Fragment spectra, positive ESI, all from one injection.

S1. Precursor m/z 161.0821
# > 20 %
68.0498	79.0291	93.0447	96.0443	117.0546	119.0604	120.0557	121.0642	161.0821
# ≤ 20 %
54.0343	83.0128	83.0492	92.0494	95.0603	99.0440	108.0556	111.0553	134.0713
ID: Ion formula C8H9N4+; adduct and structure open. Retention 0.0 min.
Annotated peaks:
m/z 161.0821 C8H9N4+ precursor
m/z 134.0713 C7H8N3+ loss of HCN
m/z 121.0642 C6H7N3+•
m/z 120.0557 C6H6N3+ loss of C2H3N
m/z 119.0604 C7H7N2+ loss of CH2N2
m/z 108.0556 C5H6N3+ loss of C3H3N
m/z 95.0603 C5H7N2+ loss of C3H2N2
m/z 93.0447 C5H5N2+ loss of C3H4N2
m/z 92.0494 C6H6N+ loss of C2H3N3
m/z 79.0291 C4H3N2+ loss of C4H6N2
m/z 68.0498 C4H6N+ loss of C4H3N3
m/z 54.0343 C3H4N+

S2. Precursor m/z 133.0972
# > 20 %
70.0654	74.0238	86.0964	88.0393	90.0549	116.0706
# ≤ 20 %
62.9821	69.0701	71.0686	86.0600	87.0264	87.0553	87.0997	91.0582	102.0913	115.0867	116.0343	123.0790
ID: Ion formula C5H13N2O2+; adduct and structure open. Retention 0.3 min.
Annotated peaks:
m/z 116.0706 C5H10NO2+ loss of NH3
m/z 90.0549 C3H8NO2+ loss of C2H5N
m/z 88.0393 C3H6NO2+ loss of C2H7N
m/z 87.0553 C3H7N2O+ loss of C2H6O
m/z 74.0238 C2H4NO2+ loss of C3H9N
m/z 70.0654 C4H8N+ loss of CH5NO2

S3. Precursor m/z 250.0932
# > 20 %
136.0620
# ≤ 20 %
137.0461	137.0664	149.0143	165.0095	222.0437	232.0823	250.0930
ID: Ion formula C10H12N5O3+; adduct and structure open. Retention 0.6 min.
Ranked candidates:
Adenosine, Nc1ncnc2c1ncn2C1OC(CO)C(O)C1O as [M+H-H2O]+ 0.30
Nc1ncnc2c1ncn2C1OC(CO)=CC1O as [M+H]+ 0.07
5-(6-aminopurin-9-yl)-3-hydroxyoxolane-2-carbaldehyde, Nc1ncnc2c1ncn2C1CC(O)C(C=O)O1 as [M+H]+ 0.05
other 0.58
Annotated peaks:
m/z 250.0930 C10H12N5O3+ precursor
m/z 137.0461 C5H5N4O+
m/z 136.0620 C5H6N5+

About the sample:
Sample origin: Mus musculus
Mass spectrometer: Q-Exactive
Preparation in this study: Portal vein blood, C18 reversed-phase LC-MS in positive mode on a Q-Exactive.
Sample metadata: treatment: air (control); time: 4 weeks; latitude and longitude as deposited: 32.84 N, 117.26 W; material: portal vein blood; genotype: LDLR knockout; method: C18 reversed-phase, positive mode, Q-Exactive; medium: high-fat diet
Study: Mouse Blood Metabolites
